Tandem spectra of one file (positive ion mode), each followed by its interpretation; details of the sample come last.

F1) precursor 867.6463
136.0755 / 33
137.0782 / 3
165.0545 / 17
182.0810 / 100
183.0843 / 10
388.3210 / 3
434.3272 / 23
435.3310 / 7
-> The ion is C52H87N2O8+. Retention time: 500 s.
Annotated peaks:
136.0755 C8H10NO+
165.0545 C9H9O3+
182.0810 C9H12NO3+
434.3272 C26H44NO4+
Ranked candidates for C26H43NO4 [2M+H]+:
2-(heptadecanoylamino)-3-(4-hydroxyphenyl)propanoic acid, CCCCCCCCCCCCCCCCC(=O)NC(Cc1ccc(O)cc1)C(=O)O (30%)
something else (70%)

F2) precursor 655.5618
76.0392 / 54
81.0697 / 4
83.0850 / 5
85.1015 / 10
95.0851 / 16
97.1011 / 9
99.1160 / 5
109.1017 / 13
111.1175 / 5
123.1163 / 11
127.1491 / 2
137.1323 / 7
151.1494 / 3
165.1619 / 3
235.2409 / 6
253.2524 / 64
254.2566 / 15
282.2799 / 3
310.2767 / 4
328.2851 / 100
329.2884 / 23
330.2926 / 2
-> The ion is C38H75N2O6+. Retention time: 500 s.
Annotated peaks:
76.0392 C2H6NO2+
83.0850 C6H11+
85.1015 C6H13+
95.0851 C7H11+
97.1011 C7H13+
99.1160 C7H15+
109.1017 C8H13+
111.1175 C8H15+
123.1163 C9H15+
137.1323 C10H17+
235.2409 C17H31+
253.2524 C17H33O+
328.2851 C19H38NO3+

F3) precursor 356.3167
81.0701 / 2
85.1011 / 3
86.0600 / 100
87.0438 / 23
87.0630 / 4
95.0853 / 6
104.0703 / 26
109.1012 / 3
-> The ion is C21H42NO3+. Class: Fatty Acyls. Retention time: 504 s.
Annotated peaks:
86.0600 C4H8NO+
87.0438 C4H7O2+
95.0853 C7H11+
104.0703 C4H10NO2+

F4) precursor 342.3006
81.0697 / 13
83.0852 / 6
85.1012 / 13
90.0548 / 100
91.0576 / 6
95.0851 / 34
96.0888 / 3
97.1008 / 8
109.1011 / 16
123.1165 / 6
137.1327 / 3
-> The ion is C20H40NO3+. Class: Carboxylic acids and derivatives. Possibly formed in the source. Retention time: 510 s.
Annotated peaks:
81.0697 C6H9+
83.0852 C6H11+
85.1012 C6H13+
90.0548 C3H8NO2+
95.0851 C7H11+
97.1008 C7H13+
109.1011 C8H13+
123.1165 C9H15+

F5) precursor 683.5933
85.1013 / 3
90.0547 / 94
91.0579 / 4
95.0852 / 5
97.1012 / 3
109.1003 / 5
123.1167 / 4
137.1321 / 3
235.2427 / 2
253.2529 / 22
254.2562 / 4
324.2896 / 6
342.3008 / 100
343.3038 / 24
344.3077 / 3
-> The ion is C40H79N2O6+. Class: Carboxylic acids and derivatives. Retention time: 510 s.
Annotated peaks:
90.0547 C3H8NO2+
95.0852 C7H11+
109.1003 C8H13+
253.2529 C17H33O+
324.2896 C20H38NO2+
342.3008 C20H40NO3+

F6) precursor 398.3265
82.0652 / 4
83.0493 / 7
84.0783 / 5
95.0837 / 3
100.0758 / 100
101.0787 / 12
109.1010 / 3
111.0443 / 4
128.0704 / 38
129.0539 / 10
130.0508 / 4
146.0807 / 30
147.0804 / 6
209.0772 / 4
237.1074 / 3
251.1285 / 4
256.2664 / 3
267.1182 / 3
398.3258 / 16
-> The ion is C23H44NO4+. Retention time: 514 s.
Annotated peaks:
83.0493 C5H7O+
100.0758 C5H10NO+
111.0443 C6H7O2+
128.0704 C6H10NO2+
129.0539 C6H9O3+
146.0807 C6H12NO3+
147.0804 C10H11O+
398.3258 C23H44NO4+ precursor

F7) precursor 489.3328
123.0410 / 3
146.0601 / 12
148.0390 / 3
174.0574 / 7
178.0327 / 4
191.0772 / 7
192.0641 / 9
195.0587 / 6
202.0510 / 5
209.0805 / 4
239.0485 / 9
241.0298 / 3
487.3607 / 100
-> Unassigned. Retention time: 518 s.

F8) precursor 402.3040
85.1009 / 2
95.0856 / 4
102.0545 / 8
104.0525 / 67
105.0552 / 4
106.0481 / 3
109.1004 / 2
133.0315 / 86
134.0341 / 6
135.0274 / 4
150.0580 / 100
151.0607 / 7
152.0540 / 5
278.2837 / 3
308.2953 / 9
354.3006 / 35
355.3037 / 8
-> The ion is C22H44NO3S+. Class: Carboxylic acids and derivatives. Retention time: 526 s.
Annotated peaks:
95.0856 C7H11+
102.0545 C4H8NO2+
104.0525 C4H10NS+
133.0315 C5H9O2S+
150.0580 C5H12NO2S+
308.2953 C20H38NO+ (loss of C2H6O2S)
354.3006 C21H40NO3+ (loss of CH4S)

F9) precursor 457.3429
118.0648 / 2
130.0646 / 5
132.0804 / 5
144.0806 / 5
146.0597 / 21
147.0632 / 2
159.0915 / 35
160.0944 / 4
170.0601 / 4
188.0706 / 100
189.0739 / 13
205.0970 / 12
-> [M+H]+ of C28H44N2O3; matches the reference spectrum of CCCCCCCCCCCCCCCCC(=O)NC(Cc1c[nH]c2ccccc12)C(=O)O. Chain, branch and double-bond positions are not determined. Retention time: 527 s.
Annotated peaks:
118.0648 C8H8N+
130.0646 C9H8N+
132.0804 C9H10N+
144.0806 C10H10N+
146.0597 C9H8NO+
159.0915 C10H11N2+
170.0601 C11H8NO+
188.0706 C11H10NO2+
205.0970 C11H13N2O2+

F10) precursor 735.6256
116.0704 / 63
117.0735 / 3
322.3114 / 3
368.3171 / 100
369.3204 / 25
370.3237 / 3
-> The ion is C44H83N2O6+. Class: Carboxylic acids and derivatives. Retention time: 531 s.
Annotated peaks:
116.0704 C5H10NO2+
368.3171 C25H40N2+•

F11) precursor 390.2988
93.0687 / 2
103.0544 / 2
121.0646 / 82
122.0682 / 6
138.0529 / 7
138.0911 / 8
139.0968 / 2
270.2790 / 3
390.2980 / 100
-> The ion is C24H40NO3+. Retention time: 532 s.
Annotated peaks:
121.0646 C8H9O+
138.0911 C8H12NO+
390.2980 C24H40NO3+ precursor

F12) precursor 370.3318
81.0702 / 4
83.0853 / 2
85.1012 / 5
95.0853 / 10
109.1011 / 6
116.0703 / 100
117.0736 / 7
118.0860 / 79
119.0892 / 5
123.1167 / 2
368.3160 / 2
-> Val-C17:0, C22H43NO3, [M+H]+, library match (level 2). SMILES C(CCCCCCCCCC)CCCCCC(=O)NC(C(=O)O)C(C)C Branching and double-bond position are not determined by this spectrum. Retention time: 532 s.
Annotated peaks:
81.0702 C6H9+
83.0853 C6H11+
85.1012 C6H13+
95.0853 C7H11+
109.1011 C8H13+
116.0703 C5H10NO2+
118.0860 C5H12NO2+
123.1167 C9H15+

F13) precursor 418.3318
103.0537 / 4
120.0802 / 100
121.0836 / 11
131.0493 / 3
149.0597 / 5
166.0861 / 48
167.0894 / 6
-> [M+H]+ of Phe-C17:0 (C26H43NO3); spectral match. CCCCCCCCCCCCCCCCC(=O)NC(Cc1ccccc1)C(=O)O The spectrum does not place double bonds or branches. Retention time: 539 s.
Annotated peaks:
103.0537 C8H7+
120.0802 C8H10N+
131.0493 C9H7O+
149.0597 C9H9O2+
166.0861 C9H12NO2+

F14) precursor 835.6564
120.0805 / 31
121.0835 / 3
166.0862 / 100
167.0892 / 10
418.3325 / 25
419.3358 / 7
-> The ion is C52H87N2O6+. Class: Carboxylic acids and derivatives. Retention time: 541 s.
Annotated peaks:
120.0805 C8H10N+
166.0862 C9H12NO2+
418.3325 C29H42N2+•
Ranked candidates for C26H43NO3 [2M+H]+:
Phe-C17:0, CCCCCCCCCCCCCCCCC(=O)NC(Cc1ccccc1)C(=O)O (in silico) (13%)
something else (87%)

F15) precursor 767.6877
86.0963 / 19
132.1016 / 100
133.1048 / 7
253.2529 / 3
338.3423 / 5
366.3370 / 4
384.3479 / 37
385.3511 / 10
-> The ion is C46H91N2O6+. Class: Carboxylic acids and derivatives. Retention time: 542 s.
Annotated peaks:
86.0963 C5H12N+
132.1016 C6H14NO2+
338.3423 C22H44NO+
384.3479 C23H46NO3+
Ranked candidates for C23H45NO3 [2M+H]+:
2-(heptadecanoylamino)-4-methylpentanoic acid, CCCCCCCCCCCCCCCCC(=O)NC(CC(C)C)C(=O)O (in silico) (17%)
something else (83%)

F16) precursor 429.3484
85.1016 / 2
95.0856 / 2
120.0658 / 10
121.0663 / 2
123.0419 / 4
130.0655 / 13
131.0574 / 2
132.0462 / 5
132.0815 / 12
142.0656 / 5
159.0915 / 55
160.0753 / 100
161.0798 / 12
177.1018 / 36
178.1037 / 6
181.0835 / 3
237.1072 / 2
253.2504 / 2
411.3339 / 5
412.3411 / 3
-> C27H45N2O2+; most likely C27H44N2O2 as [M+H]+. No structure assigned. Class: Indoles and derivatives. Retention time: 552 s.
Annotated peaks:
130.0655 C9H8N+
132.0815 C9H10N+
142.0656 C10H8N+
159.0915 C10H11N2+
160.0753 C10H10NO+
177.1018 C10H13N2O+
Ranked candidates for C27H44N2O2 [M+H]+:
N-[2-(5-hydroxy-1H-indol-3-yl)ethyl]heptadecanamide, CCCCCCCCCCCCCCCCC(=O)NCCc1c[nH]c2ccc(O)cc12 (in silico) (16%)
something else (84%)

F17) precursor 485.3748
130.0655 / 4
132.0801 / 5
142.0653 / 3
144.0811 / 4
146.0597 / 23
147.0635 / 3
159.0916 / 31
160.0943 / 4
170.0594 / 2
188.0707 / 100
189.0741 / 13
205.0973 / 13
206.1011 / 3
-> C30H48N2O3, [M+H]+, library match (level 2). SMILES O=C(CCCCCCCCCCCCCCCCCC)NC(Cc1c[nH]c2ccccc12)C(=O)O Chain, branch and double-bond positions are not determined. Retention time: 558 s.
Annotated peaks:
130.0655 C9H8N+
132.0801 C9H10N+
142.0653 C10H8N+
144.0811 C10H10N+
146.0597 C9H8NO+
159.0916 C10H11N2+
170.0594 C11H8NO+
188.0707 C11H10NO2+
205.0973 C11H13N2O2+

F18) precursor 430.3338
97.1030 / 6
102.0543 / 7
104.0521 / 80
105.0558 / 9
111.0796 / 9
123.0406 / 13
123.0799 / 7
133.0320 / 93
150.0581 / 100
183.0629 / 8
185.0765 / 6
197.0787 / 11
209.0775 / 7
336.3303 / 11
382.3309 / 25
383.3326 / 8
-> C24H48NO3S+; most likely C24H47NO3S as [M+H]+. No structure assigned. Class: Carboxylic acids and derivatives. Retention time: 559 s.
Annotated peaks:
102.0543 C4H8NO2+
104.0521 C4H10NS+
111.0796 C7H11O+
123.0799 C8H11O+
133.0320 C5H9O2S+
150.0581 C5H12NO2S+
382.3309 C23H44NO3+ (loss of CH4S)
Ranked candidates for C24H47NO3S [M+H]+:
Met-C19:0, CCCCCCCCCCCCCCCCCCC(=O)NC(CCSC)C(=O)O (in silico) (11%)
something else (89%)

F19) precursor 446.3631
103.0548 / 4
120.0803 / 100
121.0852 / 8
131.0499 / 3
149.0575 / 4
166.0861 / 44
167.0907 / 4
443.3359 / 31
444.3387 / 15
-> Level 2: C28H47NO3 | [M+H]+ | CCCCCCCCCCCCCCCCCCC(=O)NC(Cc1ccccc1)C(=O)O Chain, branch and double-bond positions are not determined. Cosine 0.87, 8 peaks. Retention time: 571 s.
Annotated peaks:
103.0548 C8H7+
120.0803 C8H10N+
166.0861 C9H12NO2+

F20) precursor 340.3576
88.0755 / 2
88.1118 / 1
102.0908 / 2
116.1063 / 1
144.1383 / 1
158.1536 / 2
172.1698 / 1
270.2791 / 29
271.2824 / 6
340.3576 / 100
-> The ion is C22H46NO+. Class: Fatty Acyls. Retention time: 586 s.
Annotated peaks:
88.0755 C4H10NO+
102.0908 C5H12NO+
158.1536 C9H20NO+
270.2791 C17H36NO+ (loss of C5H10)
340.3576 C22H46NO+ precursor

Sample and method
Acquired on: maXis
Material: synthetic N-acyl amide mixture from C17:0 fatty acid
Method: LC-MS/MS positive mode, maXis Q-ToF
Run type: standard
Data set: Synthetic mixtures of acyl amides
Tags: acyl amides, lipid
Accession: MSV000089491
